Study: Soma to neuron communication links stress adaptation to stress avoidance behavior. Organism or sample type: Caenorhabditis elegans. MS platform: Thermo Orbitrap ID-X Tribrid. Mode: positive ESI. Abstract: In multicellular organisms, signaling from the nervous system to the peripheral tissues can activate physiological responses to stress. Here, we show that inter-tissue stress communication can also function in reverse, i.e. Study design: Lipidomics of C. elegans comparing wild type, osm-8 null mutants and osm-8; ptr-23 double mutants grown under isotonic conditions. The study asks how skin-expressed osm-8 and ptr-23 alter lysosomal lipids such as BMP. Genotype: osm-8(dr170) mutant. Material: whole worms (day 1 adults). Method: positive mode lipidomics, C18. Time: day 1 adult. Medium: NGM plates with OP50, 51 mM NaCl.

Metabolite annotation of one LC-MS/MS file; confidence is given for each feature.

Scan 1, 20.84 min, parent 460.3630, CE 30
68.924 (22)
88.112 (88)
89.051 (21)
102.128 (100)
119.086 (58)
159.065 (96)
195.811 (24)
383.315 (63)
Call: The ion is C25H50NO6+. Estimated probability 0.96.
Peaks: 119.086 C9H11+ | 159.065 C7H11O4+ | 383.315 C23H43O4+ (C2H7NO2 lost)

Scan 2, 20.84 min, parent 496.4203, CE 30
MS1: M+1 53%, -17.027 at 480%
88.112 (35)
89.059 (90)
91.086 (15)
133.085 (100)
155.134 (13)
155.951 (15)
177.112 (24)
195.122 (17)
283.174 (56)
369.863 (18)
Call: The ion is C26H58NO7+. Estimated probability 0.92.
Peaks: 195.122 C8H19O5+ | 283.174 C12H27O7+

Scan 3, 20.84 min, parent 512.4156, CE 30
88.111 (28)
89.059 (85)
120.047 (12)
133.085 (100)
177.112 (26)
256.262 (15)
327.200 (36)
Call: The ion is C26H58NO8+. Estimated probability 0.99.
Peaks: 89.059 C4H9O2+ | 133.085 C6H13O3+ | 177.112 C8H17O4+ | 327.200 C14H31O8+

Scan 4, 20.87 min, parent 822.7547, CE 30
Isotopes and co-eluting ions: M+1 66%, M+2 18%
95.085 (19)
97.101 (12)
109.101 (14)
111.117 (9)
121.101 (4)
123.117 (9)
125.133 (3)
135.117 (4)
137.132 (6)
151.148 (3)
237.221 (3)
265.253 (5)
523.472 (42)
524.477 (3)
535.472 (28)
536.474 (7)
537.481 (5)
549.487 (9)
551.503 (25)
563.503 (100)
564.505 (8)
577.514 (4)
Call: [M+NH4]+ of TG 48:1, C51H96O6 (rule-based lipid annotation).
Peaks: 95.085 C7H11+ | 97.101 C7H13+ | 109.101 C8H13+ | 111.117 C8H15+ | 123.117 C9H15+ | 135.117 C10H15+ | 137.132 C10H17+ | 265.253 C18H33O+ | 523.472 C33H63O4+ | 535.472 C34H63O4+ | 549.487 C35H65O4+ | 551.503 C35H67O4+ | 563.503 C36H67O4+

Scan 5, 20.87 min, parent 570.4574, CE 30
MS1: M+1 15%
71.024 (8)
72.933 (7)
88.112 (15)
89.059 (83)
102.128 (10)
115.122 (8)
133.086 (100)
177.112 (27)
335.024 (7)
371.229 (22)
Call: Likely formula C29H60O9 ([M+NH4]+, ion C29H64NO9+). Estimated probability 0.93.
Peaks: 89.059 C4H9O2+ | 133.086 C6H13O3+ | 177.112 C8H17O4+
Possible structures for C29H60O9 [M+NH4]+ (probability): 26% CCCCCCCCCCCC(C)OCCOCCOCCOCCOCCOCCOCCOCCO | 14% CCCCCCCCCCCCCOCCOCCOCCOCCOCCOCCOCCOCCO | 4% CCCCCCCCCCC(CC)OCCOCCOCCOCCOCCOCCOCCOCCO (in silico) | 3% CCCCCCC(CCCCCC)OCCOCCOCCOCCOCCOCCOCCOCCO (in silico) | 53% none of these

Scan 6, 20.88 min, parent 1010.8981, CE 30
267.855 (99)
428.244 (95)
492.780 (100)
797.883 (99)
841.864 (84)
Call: No annotation.

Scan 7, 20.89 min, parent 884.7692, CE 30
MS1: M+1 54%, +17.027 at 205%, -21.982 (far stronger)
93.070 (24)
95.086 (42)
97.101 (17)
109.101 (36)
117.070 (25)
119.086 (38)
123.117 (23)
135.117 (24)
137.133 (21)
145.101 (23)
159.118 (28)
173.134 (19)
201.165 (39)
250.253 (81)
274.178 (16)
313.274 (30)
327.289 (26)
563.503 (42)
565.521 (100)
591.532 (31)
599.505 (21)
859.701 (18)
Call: The ion is C56H102NO6+. Estimated probability 0.99.
Peaks: 93.070 C7H9+ | 95.086 C7H11+ | 97.101 C7H13+ | 109.101 C8H13+ | 117.070 C9H9+ | 119.086 C9H11+ | 123.117 C9H15+ | 135.117 C10H15+ | 137.133 C10H17+ | 145.101 C11H13+ | 159.118 C12H15+ | 250.253 C17H32N+ | 327.289 C20H39O3+ | 563.503 C36H67O4+ | 565.521 C39H67NO+• | 591.532 C38H71O4+

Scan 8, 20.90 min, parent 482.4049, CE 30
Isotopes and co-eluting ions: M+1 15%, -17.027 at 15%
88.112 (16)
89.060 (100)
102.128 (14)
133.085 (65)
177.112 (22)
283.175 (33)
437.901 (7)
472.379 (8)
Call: Likely formula C25H52O7 ([M+NH4]+, ion C25H56NO7+). Estimated probability 0.93.
Peaks: 283.175 C12H27O7+
Possible structures for C25H52O7 [M+NH4]+ (probability): 28% CCCCCCCCCCCCCOCCOCCOCCOCCOCCOCCO | 6% CCCCCCCCCCCC(C)OCCOCCOCCOCCOCCOCCO (in silico) | 66% none of these

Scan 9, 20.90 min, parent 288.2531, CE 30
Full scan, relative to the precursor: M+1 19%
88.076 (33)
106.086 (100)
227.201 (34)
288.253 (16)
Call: [M+H]+ of C16H33NO3: Lauryl diethanolamide, CCCCCCCCCCCC(=O)N(CCO)CCO, or an isomer much like it. Likely class: Fatty Acyls. Estimated probability 0.99.
Peaks: 88.076 C4H10NO+ | 106.086 C4H12NO2+ | 227.201 C14H27O2+ (C2H7NO lost) | 288.253 C16H34NO3+ precursor
Possible structures for C16H33NO3 [M+H]+ (probability): 16% Lauryl diethanolamide, CCCCCCCCCCCC(=O)N(CCO)CCO | 84% none of these

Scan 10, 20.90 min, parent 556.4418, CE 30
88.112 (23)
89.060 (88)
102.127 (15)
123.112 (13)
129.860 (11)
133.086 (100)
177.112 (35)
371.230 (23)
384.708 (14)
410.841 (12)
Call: The ion is C28H62NO9+. Estimated probability 1.00.
Peaks: 89.060 C4H9O2+ | 133.086 C6H13O3+ | 177.112 C8H17O4+

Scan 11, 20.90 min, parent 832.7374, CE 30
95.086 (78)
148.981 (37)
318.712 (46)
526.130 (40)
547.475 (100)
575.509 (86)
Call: No annotation.

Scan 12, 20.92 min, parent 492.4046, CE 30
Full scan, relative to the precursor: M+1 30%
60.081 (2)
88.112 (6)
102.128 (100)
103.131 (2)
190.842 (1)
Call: Tentative composition C30H54NO4+. Estimated probability 0.72.
Peaks: 88.112 C5H14N+ | 102.128 C6H16N+

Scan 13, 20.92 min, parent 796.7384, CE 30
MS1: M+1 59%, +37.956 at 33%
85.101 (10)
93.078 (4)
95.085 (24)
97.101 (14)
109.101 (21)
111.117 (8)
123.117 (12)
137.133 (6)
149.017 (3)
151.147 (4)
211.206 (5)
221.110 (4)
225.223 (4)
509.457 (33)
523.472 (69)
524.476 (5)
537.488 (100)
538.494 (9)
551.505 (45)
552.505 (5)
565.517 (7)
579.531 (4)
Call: Lipid: TG 46:0 (C49H94O6, [M+NH4]+).
Peaks: 85.101 C6H13+ | 95.085 C7H11+ | 97.101 C7H13+ | 109.101 C8H13+ | 111.117 C8H15+ | 123.117 C9H15+ | 137.133 C10H17+ | 151.147 C11H19+ | 211.206 C14H27O+ | 523.472 C33H63O4+ | 537.488 C34H65O4+ | 565.517 C36H69O4+

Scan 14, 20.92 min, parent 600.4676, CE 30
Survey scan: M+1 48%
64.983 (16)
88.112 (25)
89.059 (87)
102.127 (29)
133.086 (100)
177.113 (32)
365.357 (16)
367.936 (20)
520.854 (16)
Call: The ion is C30H66NO10+. Estimated probability 0.99.
Peaks: 89.059 C4H9O2+ | 133.086 C6H13O3+

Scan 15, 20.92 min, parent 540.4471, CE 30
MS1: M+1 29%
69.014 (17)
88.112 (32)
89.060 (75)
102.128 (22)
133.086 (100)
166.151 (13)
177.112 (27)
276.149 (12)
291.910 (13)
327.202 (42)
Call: The ion is C28H62NO8+. Estimated probability 0.98.
Peaks: 327.202 C14H31O8+

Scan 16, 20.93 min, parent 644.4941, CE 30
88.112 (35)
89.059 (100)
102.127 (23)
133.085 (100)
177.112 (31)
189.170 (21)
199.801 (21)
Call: The ion is C32H70NO11+. Estimated probability 0.99.
Peaks: 89.059 C4H9O2+ | 133.085 C6H13O3+ | 177.112 C8H17O4+

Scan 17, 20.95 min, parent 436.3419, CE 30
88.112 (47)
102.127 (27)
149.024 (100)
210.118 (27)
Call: The ion is C26H46NO4+. Estimated probability 0.90.
Peaks: 149.024 C8H5O3+

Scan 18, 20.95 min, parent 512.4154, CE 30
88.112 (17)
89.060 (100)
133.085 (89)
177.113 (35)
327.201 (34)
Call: Likely formula C26H54O8 ([M+NH4]+, ion C26H58NO8+). Estimated probability 0.96.
Peaks: 89.060 C4H9O2+ | 133.085 C6H13O3+ | 327.201 C14H31O8+
Possible structures for C26H54O8 [M+NH4]+ (probability): 30% Dodecylheptaglycol, CCCCCCCCCCCCOCCOCCOCCOCCOCCOCCOCCO | 5% CCCCCCCCCCC(C)OCCOCCOCCOCCOCCOCCOCCO (in silico) | 65% none of these

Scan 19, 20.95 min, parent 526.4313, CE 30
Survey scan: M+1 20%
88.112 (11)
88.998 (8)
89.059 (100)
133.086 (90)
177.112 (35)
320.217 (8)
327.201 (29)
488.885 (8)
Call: Likely formula C27H56O8 ([M+NH4]+, ion C27H60NO8+). Estimated probability 0.97.
Peaks: 327.201 C14H31O8+
Possible structures for C27H56O8 [M+NH4]+ (probability): 19% CCCCCCCCCCCCCOCCOCCOCCOCCOCCOCCOCCO | 10% CCCCCCCCCCCC(C)OCCOCCOCCOCCOCCOCCOCCO (in silico) | 71% none of these

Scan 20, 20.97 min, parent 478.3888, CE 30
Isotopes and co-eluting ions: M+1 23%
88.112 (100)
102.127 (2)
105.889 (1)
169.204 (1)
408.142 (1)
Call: The ion is C29H52NO4+. Estimated probability 0.93.
Peaks: 88.112 C5H14N+

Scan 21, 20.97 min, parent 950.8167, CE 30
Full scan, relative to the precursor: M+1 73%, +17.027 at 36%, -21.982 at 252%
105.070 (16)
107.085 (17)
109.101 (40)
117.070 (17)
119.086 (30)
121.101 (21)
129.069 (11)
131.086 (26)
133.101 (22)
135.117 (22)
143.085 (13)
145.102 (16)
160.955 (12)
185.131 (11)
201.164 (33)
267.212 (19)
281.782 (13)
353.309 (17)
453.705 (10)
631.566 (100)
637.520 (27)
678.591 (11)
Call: Likely formula C61H104O6 ([M+NH4]+, ion C61H108NO6+). Estimated probability 0.96.
Peaks: 105.070 C8H9+ | 107.085 C8H11+ | 109.101 C8H13+ | 117.070 C9H9+ | 119.086 C9H11+ | 121.101 C9H13+ | 129.069 C10H9+ | 131.086 C10H11+ | 133.101 C10H13+ | 135.117 C10H15+ | 143.085 C11H11+ | 145.102 C11H13+ | 185.131 C14H17+ | 201.164 C15H21+ | 631.566 C41H75O4+

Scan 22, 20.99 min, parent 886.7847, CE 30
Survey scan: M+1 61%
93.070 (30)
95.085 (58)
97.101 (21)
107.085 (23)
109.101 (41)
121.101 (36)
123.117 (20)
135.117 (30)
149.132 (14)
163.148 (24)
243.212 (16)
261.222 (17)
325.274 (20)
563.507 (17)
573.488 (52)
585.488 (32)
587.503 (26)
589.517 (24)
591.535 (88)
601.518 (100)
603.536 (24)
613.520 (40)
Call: [M+NH4]+ of TG 53:4, C56H100O6 (rule-based lipid annotation). Sum composition; the individual chains are not resolved.
Peaks: 93.070 C7H9+ | 95.085 C7H11+ | 97.101 C7H13+ | 107.085 C8H11+ | 109.101 C8H13+ | 121.101 C9H13+ | 123.117 C9H15+ | 135.117 C10H15+ | 149.132 C11H17+ | 163.148 C12H19+ | 573.488 C37H65O4+ | 585.488 C38H65O4+ | 587.503 C38H67O4+ | 589.517 C38H69O4+ | 591.535 C38H71O4+ | 601.518 C39H69O4+ | 613.520 C40H69O4+

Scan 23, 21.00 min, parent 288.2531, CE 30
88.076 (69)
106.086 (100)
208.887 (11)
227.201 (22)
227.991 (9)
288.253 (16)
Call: [M+H]+ of C16H33NO3: Lauryl diethanolamide, CCCCCCCCCCCC(=O)N(CCO)CCO, or an isomer much like it. Likely class: Fatty Acyls. Estimated probability 0.99.
Peaks: 88.076 C4H10NO+ | 106.086 C4H12NO2+ | 227.201 C14H27O2+ (C2H7NO lost) | 288.253 C16H34NO3+ precursor
Possible structures for C16H33NO3 [M+H]+ (probability): 16% Lauryl diethanolamide, CCCCCCCCCCCC(=O)N(CCO)CCO | 84% none of these

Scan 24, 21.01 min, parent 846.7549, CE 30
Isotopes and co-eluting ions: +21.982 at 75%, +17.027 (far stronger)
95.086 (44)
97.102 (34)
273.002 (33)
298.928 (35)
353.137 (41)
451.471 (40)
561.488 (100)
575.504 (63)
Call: triacylglycerol; TG 50:3; C53H96O6; [M+NH4]+. Sum composition; the individual chains are not resolved.
Peaks: 95.086 C7H11+ | 97.102 C7H13+ | 561.488 C36H65O4+ | 575.504 C37H67O4+

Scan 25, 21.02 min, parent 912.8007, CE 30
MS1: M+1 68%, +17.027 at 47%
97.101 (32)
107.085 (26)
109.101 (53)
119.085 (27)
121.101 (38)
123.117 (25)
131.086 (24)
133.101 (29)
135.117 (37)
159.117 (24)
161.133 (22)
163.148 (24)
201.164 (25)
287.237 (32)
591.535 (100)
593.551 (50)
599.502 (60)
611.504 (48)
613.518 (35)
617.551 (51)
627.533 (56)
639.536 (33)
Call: The ion is C58H106NO6+. Likely class: Glycerolipids. Estimated probability 0.99.
Peaks: 97.101 C7H13+ | 107.085 C8H11+ | 109.101 C8H13+ | 119.085 C9H11+ | 121.101 C9H13+ | 123.117 C9H15+ | 131.086 C10H11+ | 133.101 C10H13+ | 135.117 C10H15+ | 159.117 C12H15+ | 161.133 C12H17+ | 163.148 C12H19+ | 201.164 C15H21+ | 287.237 C20H31O+ | 591.535 C38H71O4+ | 593.551 C38H73O4+ | 599.502 C39H67O4+ | 611.504 C40H67O4+ | 613.518 C40H69O4+ | 617.551 C40H73O4+ | 627.533 C41H71O4+
